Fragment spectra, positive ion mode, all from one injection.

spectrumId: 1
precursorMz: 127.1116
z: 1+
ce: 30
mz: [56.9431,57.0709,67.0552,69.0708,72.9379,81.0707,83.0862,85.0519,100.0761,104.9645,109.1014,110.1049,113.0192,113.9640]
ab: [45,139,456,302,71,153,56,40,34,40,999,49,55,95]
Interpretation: Ion C8H15O+, likely [M+H]+ of C8H14O; structure open. Likely class: Organooxygen compounds. Estimated probability 0.95. Observed at 541 s.
Ranked candidates for C8H14O [M+H]+: sulcatone, CC(=O)CCC=C(C)C, p=0.26 | 5-Octen-2-one, CCC=CCCC(C)=O, p=0.05 | 3,5-dimethylcyclohexanone, CC1CC(=O)CC(C)C1, p=0.04 | 5-Methyl-5-hepten-2-one, CC=C(C)CCC(C)=O, p=0.03 | none of these, p=0.62
Assigned peaks: m/z 57.0709 C4H9+ (loss of C4H6O) | m/z 67.0552 C5H7+ (loss of C3H8O) | m/z 69.0708 C5H9+ (loss of C3H6O) | m/z 81.0707 C6H9+ (loss of C2H6O) | m/z 83.0862 C6H11+ (loss of C2H4O) | m/z 109.1014 C8H13+ (loss of H2O)

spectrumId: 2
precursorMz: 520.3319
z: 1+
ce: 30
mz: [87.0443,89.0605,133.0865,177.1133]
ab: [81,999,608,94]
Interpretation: Level 2: undecaethylene glycol | C22H46O12 | [M+NH4]+ | OCCOCCOCCOCCOCCOCCOCCOCCOCCOCCOCCO. Class: Organic oxygen compounds / Organooxygen compounds. Observed at 513 s.
Assigned peaks: m/z 87.0443 C4H7O2+ | m/z 89.0605 C4H9O2+ (*CCOCCO) | m/z 133.0865 C6H13O3+ (*CCOCCOCCO) | m/z 177.1133 C8H17O4+ (*CCOCCOCCOCCO)

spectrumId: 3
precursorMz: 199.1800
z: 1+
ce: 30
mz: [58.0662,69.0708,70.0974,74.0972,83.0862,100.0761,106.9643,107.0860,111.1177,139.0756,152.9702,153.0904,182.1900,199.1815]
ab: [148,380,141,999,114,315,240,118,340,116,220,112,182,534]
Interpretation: Ion C11H23N2O+, likely [M+H]+ of C11H22N2O; structure open. Estimated probability 0.91. Observed at 453 s.
Ranked candidates for C11H22N2O [M+H]+: 3-cyclohexyl-1,1-diethylurea, CCN(CC)C(=O)NC1CCCCC1, p=0.16 | none of these, p=0.84
Assigned peaks: m/z 58.0662 C3H8N+ | m/z 69.0708 C5H9+ | m/z 74.0972 C4H12N+ | m/z 83.0862 C6H11+ | m/z 100.0761 C5H10NO+ (loss of C6H13N) | m/z 107.0860 C8H11+ (loss of C3H12N2O) | m/z 111.1177 C8H15+ (loss of C3H8N2O) | m/z 199.1815 precursor

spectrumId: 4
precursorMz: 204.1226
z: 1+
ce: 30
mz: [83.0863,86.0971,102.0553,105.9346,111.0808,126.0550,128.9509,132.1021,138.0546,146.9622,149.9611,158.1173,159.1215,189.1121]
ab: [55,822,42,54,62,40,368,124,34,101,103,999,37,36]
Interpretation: Ion formula C9H18NO4+; adduct and structure open. Likely class: Carboxylic acids and derivatives. Estimated probability 1.00. Observed at 502 s.
Assigned peaks: m/z 83.0863 C6H11+ | m/z 86.0971 C5H12N+ | m/z 102.0553 C4H8NO2+ | m/z 111.0808 C7H11O+ (loss of C2H7NO3) | m/z 132.1021 C6H14NO2+ (loss of C3H4O2) | m/z 158.1173 C8H16NO2+ (loss of CH2O2)

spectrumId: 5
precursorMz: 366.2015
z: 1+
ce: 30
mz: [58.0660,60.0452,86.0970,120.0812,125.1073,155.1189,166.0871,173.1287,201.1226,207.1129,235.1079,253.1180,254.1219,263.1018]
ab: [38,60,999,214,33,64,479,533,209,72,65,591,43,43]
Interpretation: Ion C18H28N3O5+, likely [M+H]+ of C18H27N3O5; structure open. Likely class: Polypeptides. Estimated probability 0.96. Observed at 537 s.
Ranked candidates for C18H27N3O5 [M+H]+: Ile-Ser-Phe, CCC(C)C(N)C(=O)NC(CO)C(=O)NC(Cc1ccccc1)C(=O)O, p=0.50 | Leu-Ser-Phe, CC(C)CC(N)C(=O)NC(CO)C(=O)NC(Cc1ccccc1)C(=O)O, p=0.12 | none of these, p=0.38
Assigned peaks: m/z 60.0452 C2H6NO+ | m/z 86.0970 C5H12N+ | m/z 120.0812 C8H10N+ | m/z 155.1189 C8H15N2O+ | m/z 166.0871 C9H12NO2+ | m/z 173.1287 C8H17N2O2+ | m/z 207.1129 C11H15N2O2+ | m/z 235.1079 C12H15N2O3+ | m/z 253.1180 C12H17N2O4+

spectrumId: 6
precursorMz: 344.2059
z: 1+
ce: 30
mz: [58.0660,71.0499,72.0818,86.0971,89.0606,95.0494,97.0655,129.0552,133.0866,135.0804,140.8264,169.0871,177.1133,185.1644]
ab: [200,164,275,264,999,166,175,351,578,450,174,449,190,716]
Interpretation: Ion formula C17H30NO6+; adduct and structure open. Estimated probability 0.97. Observed at 558 s.
Assigned peaks: m/z 71.0499 C4H7O+ | m/z 89.0606 C4H9O2+ | m/z 95.0494 C6H7O+ | m/z 97.0655 C6H9O+ | m/z 129.0552 C6H9O3+ | m/z 133.0866 C6H13O3+ | m/z 135.0804 C9H11O+ | m/z 169.0871 C9H13O3+ | m/z 177.1133 C8H17O4+

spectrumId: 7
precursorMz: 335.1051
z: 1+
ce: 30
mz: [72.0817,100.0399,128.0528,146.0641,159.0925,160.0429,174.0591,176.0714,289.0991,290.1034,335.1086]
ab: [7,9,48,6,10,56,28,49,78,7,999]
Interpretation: [M+H]+, C16H18N2O4S, CC1(C)SC2C(NC(=O)Cc3ccccc3)C(=O)N2C1C(=O)O, Penicillin G [level 2]. Class: Organic acids and derivatives > Carboxylic acids and derivatives. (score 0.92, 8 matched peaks). Observed at 463 s.
Assigned peaks: m/z 100.0399 C4H6NO2+ | m/z 128.0528 C6H10NS+ | m/z 146.0641 C6H12NOS+ | m/z 159.0925 C10H11N2+ | m/z 160.0429 C6H10NO2S+ | m/z 174.0591 C7H12NO2S+ | m/z 176.0714 C10H10NO2+ | m/z 335.1086 precursor

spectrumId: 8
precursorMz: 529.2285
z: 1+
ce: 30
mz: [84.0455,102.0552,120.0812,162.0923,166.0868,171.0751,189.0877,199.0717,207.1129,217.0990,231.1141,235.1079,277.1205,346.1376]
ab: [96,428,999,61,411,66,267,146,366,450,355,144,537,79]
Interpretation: Ion C26H33N4O8+, likely [M+H]+ of C26H32N4O8; structure open. Likely class: Polypeptides. Estimated probability 0.96. Observed at 496 s.
Ranked candidates for C26H32N4O8 [M+H]+: NC(Cc1ccccc1)C(=O)NC(CO)C(=O)NC(CCC(=O)O)C(=O)NC(Cc1ccccc1)C(=O)O (in silico), p=0.07 | NC(CCC(=O)O)C(=O)NC(Cc1ccccc1)C(=O)NC(CO)C(=O)NC(Cc1ccccc1)C(=O)O (in silico), p=0.04 | NC(Cc1ccccc1)C(=O)NC(CCC(=O)O)C(=O)NC(CO)C(=O)NC(Cc1ccccc1)C(=O)O (in silico), p=0.03 | none of these, p=0.86
Assigned peaks: m/z 84.0455 C4H6NO+ | m/z 102.0552 C4H8NO2+ | m/z 120.0812 C8H10N+ | m/z 162.0923 C10H12NO+ | m/z 166.0868 C9H12NO2+ | m/z 189.0877 C7H13N2O4+ | m/z 199.0717 C8H11N2O4+ | m/z 207.1129 C11H15N2O2+ | m/z 231.1141 C13H15N2O2+ | m/z 235.1079 C12H15N2O3+

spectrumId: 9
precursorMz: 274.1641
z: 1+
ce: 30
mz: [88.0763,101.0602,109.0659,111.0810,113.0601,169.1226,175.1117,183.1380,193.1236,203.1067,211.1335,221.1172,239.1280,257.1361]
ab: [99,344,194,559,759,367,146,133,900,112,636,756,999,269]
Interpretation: Ion formula C13H24NO5+; adduct and structure open. Estimated probability 1.00. Observed at 476 s.
Assigned peaks: m/z 101.0602 C5H9O2+ | m/z 109.0659 C7H9O+ | m/z 111.0810 C7H11O+ | m/z 113.0601 C6H9O2+ | m/z 169.1226 C10H17O2+ | m/z 175.1117 C12H15O+ (loss of CH9NO4) | m/z 183.1380 C11H19O2+ (loss of C2H5NO3) | m/z 193.1236 C12H17O2+ (loss of CH7NO3) | m/z 203.1067 C13H15O2+ (loss of H9NO3) | m/z 211.1335 C12H19O3+ (loss of CH5NO2) | m/z 221.1172 C13H17O3+ (loss of 2 H2O + NH3) | m/z 239.1280 C13H19O4+ (loss of H2O + NH3)

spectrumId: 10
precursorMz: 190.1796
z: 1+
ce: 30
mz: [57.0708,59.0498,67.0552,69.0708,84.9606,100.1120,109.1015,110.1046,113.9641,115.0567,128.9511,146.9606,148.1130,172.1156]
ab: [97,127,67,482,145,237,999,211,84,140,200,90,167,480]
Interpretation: Ion formula C10H24NO2+; adduct and structure open. Estimated probability 0.99. Observed at 543 s.
Assigned peaks: m/z 57.0708 C4H9+ | m/z 59.0498 C3H7O+ | m/z 67.0552 C5H7+ | m/z 69.0708 C5H9+ | m/z 109.1015 C8H13+ (loss of C2H11NO2)

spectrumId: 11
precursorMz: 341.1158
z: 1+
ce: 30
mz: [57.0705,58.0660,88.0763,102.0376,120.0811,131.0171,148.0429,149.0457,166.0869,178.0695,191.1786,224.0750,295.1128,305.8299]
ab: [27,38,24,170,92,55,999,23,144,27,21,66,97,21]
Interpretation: Ion C15H21N2O5S+, likely [M+H]+ of C15H20N2O5S; structure open. Likely class: Carboxylic acids and derivatives. Estimated probability 1.00. Observed at 461 s.
Ranked candidates for C15H20N2O5S [M+H]+: CC(NC(CS)C(=O)O)C(=O)NC(Cc1ccccc1)C(=O)O (in silico), p=0.07 | CC(NC(CS)C(=O)NC(Cc1ccccc1)C(=O)O)C(=O)O (in silico), p=0.06 | none of these, p=0.87
Assigned peaks: m/z 102.0376 C4H8NS+ | m/z 120.0811 C8H10N+ | m/z 131.0171 C5H7O2S+ | m/z 148.0429 C5H10NO2S+ | m/z 166.0869 C9H12NO2+ | m/z 224.0750 C11H14NO2S+ | m/z 295.1128 C14H19N2O3S+ (loss of CH2O2)

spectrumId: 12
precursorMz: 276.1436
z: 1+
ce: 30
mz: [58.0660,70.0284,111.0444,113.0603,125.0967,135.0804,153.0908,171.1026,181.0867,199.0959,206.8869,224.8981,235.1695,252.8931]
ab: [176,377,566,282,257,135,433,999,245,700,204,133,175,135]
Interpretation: Ion formula C12H22NO6+; adduct and structure open. Estimated probability 1.00. Observed at 525 s.
Assigned peaks: m/z 111.0444 C6H7O2+ | m/z 113.0603 C6H9O2+ | m/z 125.0967 C8H13O+ | m/z 135.0804 C9H11O+ | m/z 153.0908 C9H13O2+ | m/z 171.1026 C9H15O3+ | m/z 181.0867 C10H13O3+ (loss of C2H9NO3)

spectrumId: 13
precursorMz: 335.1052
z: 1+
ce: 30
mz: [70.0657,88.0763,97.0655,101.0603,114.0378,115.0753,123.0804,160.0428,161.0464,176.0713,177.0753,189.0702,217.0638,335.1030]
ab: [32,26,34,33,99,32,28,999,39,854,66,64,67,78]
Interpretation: Penicillin G, C16H18N2O4S, [M+H]+, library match (level 2). SMILES OC(=O)C1N2C(=O)C(NC(=O)Cc3ccccc3)C2SC1(C)C. (Organic acids and derivatives / Carboxylic acids and derivatives). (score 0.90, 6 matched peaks). Observed at 524 s.
Assigned peaks: m/z 114.0378 C5H8NS+ | m/z 160.0428 C6H10NO2S+ | m/z 176.0713 C10H10NO2+

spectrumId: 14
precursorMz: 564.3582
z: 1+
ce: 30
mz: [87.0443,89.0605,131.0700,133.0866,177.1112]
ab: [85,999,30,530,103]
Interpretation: Tentative: dodecaethylene glycol (C24H50O13, [M+NH4]+), C(COCCOCCOCCOCCOCCOCCO)OCCOCCOCCOCCOCCO, or a close isomer. Class: Organic oxygen compounds / Organooxygen compounds. Observed at 533 s.
Assigned peaks: m/z 87.0443 C4H7O2+ | m/z 89.0605 C4H9O2+ | m/z 131.0700 C6H11O3+ | m/z 133.0866 C6H13O3+

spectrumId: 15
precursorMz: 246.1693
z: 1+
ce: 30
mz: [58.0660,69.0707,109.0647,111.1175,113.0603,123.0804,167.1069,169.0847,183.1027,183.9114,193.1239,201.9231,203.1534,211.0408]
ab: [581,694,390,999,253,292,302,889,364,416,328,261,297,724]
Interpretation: Ion formula C12H24NO4+; adduct and structure open. Estimated probability 0.95. Observed at 483 s.
Assigned peaks: m/z 69.0707 C5H9+ | m/z 109.0647 C7H9O+ | m/z 111.1175 C8H15+ | m/z 113.0603 C6H9O2+ | m/z 123.0804 C8H11O+ | m/z 167.1069 C10H15O2+ (loss of C2H9NO2) | m/z 183.1027 C10H15O3+ (loss of C2H9NO) | m/z 193.1239 C12H17O2+ (loss of 2 H2O + NH3)

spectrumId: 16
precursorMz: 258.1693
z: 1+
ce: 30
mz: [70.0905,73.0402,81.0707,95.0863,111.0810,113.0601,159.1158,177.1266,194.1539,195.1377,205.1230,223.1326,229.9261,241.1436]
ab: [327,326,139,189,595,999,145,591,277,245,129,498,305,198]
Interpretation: Ion formula C13H24NO4+; adduct and structure open. Estimated probability 0.93. Observed at 532 s.
Assigned peaks: m/z 81.0707 C6H9+ | m/z 95.0863 C7H11+ | m/z 111.0810 C7H11O+ | m/z 113.0601 C6H9O2+ | m/z 194.1539 C12H20NO+ (loss of CH2O2 + H2O) | m/z 195.1377 C12H19O2+ (loss of CH5NO2) | m/z 205.1230 C13H17O2+ (loss of 2 H2O + NH3) | m/z 241.1436 C13H21O4+ (loss of NH3)

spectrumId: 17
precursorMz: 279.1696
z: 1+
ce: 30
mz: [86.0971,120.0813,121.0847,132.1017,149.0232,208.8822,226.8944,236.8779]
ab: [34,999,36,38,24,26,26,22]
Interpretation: [M+H]+, C15H22N2O3, c1(CC(N)C(=O)NC(CC(C)C)C(=O)O)ccccc1, H-Phe-Leu-OH [level 2] The spectrum does not separate it from Phenylalanylisoleucine (CCC(C)C(NC(=O)C(N)Cc1ccccc1)C(=O)O). Belongs to Organic acids and derivatives / Carboxylic acids and derivatives. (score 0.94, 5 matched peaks). Observed at 477 s.
Assigned peaks: m/z 86.0971 C5H12N+ | m/z 120.0813 C8H10N+ | m/z 132.1017 C6H14NO2+

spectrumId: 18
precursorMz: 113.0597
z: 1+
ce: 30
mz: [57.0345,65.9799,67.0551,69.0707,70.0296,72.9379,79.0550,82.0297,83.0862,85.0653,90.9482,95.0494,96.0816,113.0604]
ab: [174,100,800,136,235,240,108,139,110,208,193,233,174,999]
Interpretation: Ion C6H9O2+, likely [M+H]+ of C6H8O2; structure open. Estimated probability 0.95. Observed at 474 s.
Ranked candidates for C6H8O2 [M+H]+: 1,2-Cyclohexanedione, O=C1CCCCC1=O, p=0.20 | 3-Methyl-1,2-cyclopentanedione, CC1CCC(=O)C1=O, p=0.06 | 2-Cyclopentenecarboxylic acid, O=C(O)C1C=CCC1, p=0.04 | none of these, p=0.70
Assigned peaks: m/z 57.0345 C3H5O+ (loss of C3H4O) | m/z 67.0551 C5H7+ (loss of CH2O2) | m/z 69.0707 C5H9+ (loss of CO2) | m/z 85.0653 C5H9O+ (loss of CO) | m/z 95.0494 C6H7O+ (loss of H2O) | m/z 113.0604 precursor

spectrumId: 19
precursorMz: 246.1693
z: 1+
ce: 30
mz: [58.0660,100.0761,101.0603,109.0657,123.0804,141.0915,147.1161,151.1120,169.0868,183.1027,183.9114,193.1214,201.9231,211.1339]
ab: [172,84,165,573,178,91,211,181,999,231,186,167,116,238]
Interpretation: Ion C12H24NO4+, likely [M+NH4]+ of C12H20O4; structure open. Estimated probability 0.96. Observed at 460 s.
Assigned peaks: m/z 101.0603 C5H9O2+ | m/z 109.0657 C7H9O+ | m/z 123.0804 C8H11O+ | m/z 141.0915 C8H13O2+ | m/z 151.1120 C10H15O+ (loss of C2H9NO3) | m/z 169.0868 C9H13O3+ (loss of C3H11NO) | m/z 183.1027 C10H15O3+ (loss of C2H9NO) | m/z 211.1339 C12H19O3+ (loss of H2O + NH3)

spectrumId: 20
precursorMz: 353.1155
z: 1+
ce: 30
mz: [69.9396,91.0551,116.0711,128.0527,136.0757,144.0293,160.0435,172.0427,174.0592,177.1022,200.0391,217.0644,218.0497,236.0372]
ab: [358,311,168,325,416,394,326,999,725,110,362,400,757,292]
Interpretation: Ion C16H21N2O5S+, likely [M+H]+ of C16H20N2O5S; structure open. Likely class: Carboxylic acids and derivatives. Estimated probability 0.95. Observed at 455 s.
Ranked candidates for C16H20N2O5S [M+H]+: Benzylpenicilloic acid, CC1(C)SC(C(NC(=O)Cc2ccccc2)C(=O)O)NC1C(=O)O, p=0.43 | CC1(C)C(C(=O)O)N2C(=O)C(NC(=O)Cc3ccccc3)C2[SH]1O, p=0.10 | CC(C)(S)C(NC=C(NC(=O)Cc1ccccc1)C(=O)O)C(=O)O, p=0.03 | none of these, p=0.44
Assigned peaks: m/z 91.0551 C7H7+ | m/z 116.0711 C5H10NO2+ | m/z 128.0527 C6H10NS+ | m/z 136.0757 C8H10NO+ | m/z 144.0293 C5H6NO4+ | m/z 160.0435 C6H10NO2S+ | m/z 172.0427 C7H10NO2S+ | m/z 174.0592 C7H12NO2S+ | m/z 177.1022 C10H13N2O+ | m/z 200.0391 C8H10NO3S+ | m/z 217.0644 C8H13N2O3S+ | m/z 218.0497 C8H12NO4S+

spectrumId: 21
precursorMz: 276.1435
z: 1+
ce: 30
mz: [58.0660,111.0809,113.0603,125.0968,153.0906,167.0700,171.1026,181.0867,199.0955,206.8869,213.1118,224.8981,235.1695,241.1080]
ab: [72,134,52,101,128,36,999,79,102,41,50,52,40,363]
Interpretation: Ion C12H22NO6+, likely [M+NH4]+ of C12H18O6; structure open. Estimated probability 0.95. Observed at 497 s.
Assigned peaks: m/z 111.0809 C7H11O+ | m/z 113.0603 C6H9O2+ | m/z 125.0968 C8H13O+ | m/z 153.0906 C9H13O2+ | m/z 171.1026 C9H15O3+ | m/z 181.0867 C10H13O3+ (loss of C2H9NO3) | m/z 241.1080 C12H17O5+ (loss of H2O + NH3)

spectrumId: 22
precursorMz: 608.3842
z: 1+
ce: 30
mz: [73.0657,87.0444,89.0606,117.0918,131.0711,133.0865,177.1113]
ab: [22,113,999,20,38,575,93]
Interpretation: Tentative: HO-PEG13-OH (C26H54O14, [M+NH4]+), C(O)COCCOCCOCCOCCOCCOCCOCCOCCOCCOCCOCCOCCO, or a close isomer. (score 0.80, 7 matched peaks). Observed at 550 s.
Assigned peaks: m/z 73.0657 C4H9O+ | m/z 87.0444 C4H7O2+ | m/z 89.0606 C4H9O2+ | m/z 117.0918 C6H13O2+ | m/z 133.0865 C6H13O3+

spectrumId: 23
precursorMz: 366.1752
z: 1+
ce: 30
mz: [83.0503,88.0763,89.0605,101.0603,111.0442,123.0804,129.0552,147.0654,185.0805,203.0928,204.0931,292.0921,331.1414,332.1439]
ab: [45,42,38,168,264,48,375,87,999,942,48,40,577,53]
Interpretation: Ion C15H28NO9+, likely [M+NH4]+ of C15H24O9; structure open. Estimated probability 1.00. Observed at 521 s.
Ranked candidates for C15H24O9 [M+NH4]+: O=C(O)CCCCC(=O)OCC(CO)OC(=O)CCCCC(=O)O, p=0.30 | O=C(O)CCCCC(=O)OCC(O)COC(=O)CCCCC(=O)O (in silico), p=0.10 | none of these, p=0.60
Assigned peaks: m/z 83.0503 C5H7O+ | m/z 101.0603 C5H9O2+ | m/z 111.0442 C6H7O2+ | m/z 123.0804 C8H11O+ | m/z 129.0552 C6H9O3+ | m/z 147.0654 C6H11O4+ | m/z 185.0805 C9H13O4+ | m/z 203.0928 C9H15O5+

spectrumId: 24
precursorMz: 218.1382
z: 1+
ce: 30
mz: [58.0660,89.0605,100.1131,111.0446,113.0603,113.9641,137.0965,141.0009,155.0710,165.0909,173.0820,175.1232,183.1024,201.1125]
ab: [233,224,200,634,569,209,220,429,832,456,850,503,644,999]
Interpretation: Ion formula C10H20NO4+; adduct and structure open. Estimated probability 1.00. Observed at 475 s.
Assigned peaks: m/z 89.0605 C4H9O2+ | m/z 111.0446 C6H7O2+ | m/z 113.0603 C6H9O2+ | m/z 137.0965 C9H13O+ (loss of CH7NO3) | m/z 155.0710 C8H11O3+ (loss of C2H9NO) | m/z 165.0909 C10H13O2+ (loss of 2 H2O + NH3) | m/z 173.0820 C8H13O4+ (loss of C2H7N) | m/z 183.1024 C10H15O3+ (loss of H2O + NH3) | m/z 201.1125 C10H17O4+ (loss of NH3)

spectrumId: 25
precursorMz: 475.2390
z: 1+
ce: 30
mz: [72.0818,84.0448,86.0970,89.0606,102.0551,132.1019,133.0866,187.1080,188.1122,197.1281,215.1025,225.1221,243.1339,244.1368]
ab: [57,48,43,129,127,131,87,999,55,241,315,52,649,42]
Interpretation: Ion formula C20H35N4O9+; adduct and structure open. Likely class: Polypeptides. Estimated probability 0.98. Observed at 490 s.
Assigned peaks: m/z 72.0818 C4H10N+ | m/z 84.0448 C4H6NO+ | m/z 86.0970 C5H12N+ | m/z 89.0606 C4H9O2+ | m/z 102.0551 C4H8NO2+ | m/z 132.1019 C6H14NO2+ | m/z 133.0866 C6H13O3+ | m/z 187.1080 C8H15N2O3+ | m/z 215.1025 C9H15N2O4+ | m/z 243.1339 C11H19N2O4+

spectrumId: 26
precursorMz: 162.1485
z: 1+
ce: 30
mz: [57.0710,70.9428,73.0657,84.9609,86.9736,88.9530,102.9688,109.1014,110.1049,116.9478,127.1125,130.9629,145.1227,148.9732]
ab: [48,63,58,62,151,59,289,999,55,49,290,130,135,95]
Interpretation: Ion C8H20NO2+, likely [M+NH4]+ of C8H16O2; structure open. Estimated probability 0.95. Observed at 545 s.
Assigned peaks: m/z 57.0710 C4H9+ | m/z 73.0657 C4H9O+ (loss of C4H11NO) | m/z 109.1014 C8H13+ (loss of 2 H2O + NH3) | m/z 127.1125 C8H15O+ (loss of H2O + NH3) | m/z 145.1227 C8H17O2+ (loss of NH3)

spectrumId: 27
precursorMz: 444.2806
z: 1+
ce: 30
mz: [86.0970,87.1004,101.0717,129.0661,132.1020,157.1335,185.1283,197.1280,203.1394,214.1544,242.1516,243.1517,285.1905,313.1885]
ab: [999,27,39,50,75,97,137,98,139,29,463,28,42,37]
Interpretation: Ion C20H38N5O6+, likely [M+H]+ of C20H37N5O6; structure open. Estimated probability 1.00. Observed at 554 s.
Assigned peaks: m/z 86.0970 C5H12N+ | m/z 129.0661 C5H9N2O2+ | m/z 132.1020 C6H14NO2+ | m/z 157.1335 C8H17N2O+ | m/z 185.1283 C9H17N2O2+ | m/z 203.1394 C9H19N2O3+ | m/z 242.1516 C11H20N3O3+

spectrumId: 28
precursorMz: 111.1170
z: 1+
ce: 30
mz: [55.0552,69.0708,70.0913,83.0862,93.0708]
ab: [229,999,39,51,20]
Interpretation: Ion formula C8H15+; adduct and structure open. Estimated probability 1.00. Observed at 488 s.
Assigned peaks: m/z 55.0552 C4H7+ (loss of C4H8) | m/z 69.0708 C5H9+ (loss of C3H6) | m/z 83.0862 C6H11+ (loss of C2H4)

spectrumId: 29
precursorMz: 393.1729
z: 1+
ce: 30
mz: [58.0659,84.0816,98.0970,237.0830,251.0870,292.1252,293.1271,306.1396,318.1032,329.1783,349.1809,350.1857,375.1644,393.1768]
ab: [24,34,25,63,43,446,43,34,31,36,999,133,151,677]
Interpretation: Neutral formula C19H22F2N4O3 ([M+H]+); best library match Sparfloxacin, SMILES CC1CN(c2c(F)c(N)c3c(=O)c(C(=O)O)cn(C4CC4)c3c2F)CC(C)N1. (Quinolines and derivatives). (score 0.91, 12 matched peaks). Observed at 504 s.
Assigned peaks: m/z 58.0659 C3H8N+ | m/z 84.0816 C5H10N+ | m/z 98.0970 C6H12N+ | m/z 251.0870 C17H12FO+ | m/z 292.1252 C18H15FN3+ | m/z 375.1644 C19H21F2N4O2+ (loss of H2O) | m/z 393.1768 precursor

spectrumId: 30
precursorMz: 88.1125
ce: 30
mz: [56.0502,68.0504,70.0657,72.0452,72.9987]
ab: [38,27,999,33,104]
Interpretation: No confident match or formula. Observed at 524 s.

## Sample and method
Sample origin: Homo sapiens
Mass spectrometer: Agilent 6545 QTOF
Material: breast cancer cells
Extract: 80% methanol
Genotype: KDM2B knockdown (shKDM2B)
Strain: MDA-MB-231
Run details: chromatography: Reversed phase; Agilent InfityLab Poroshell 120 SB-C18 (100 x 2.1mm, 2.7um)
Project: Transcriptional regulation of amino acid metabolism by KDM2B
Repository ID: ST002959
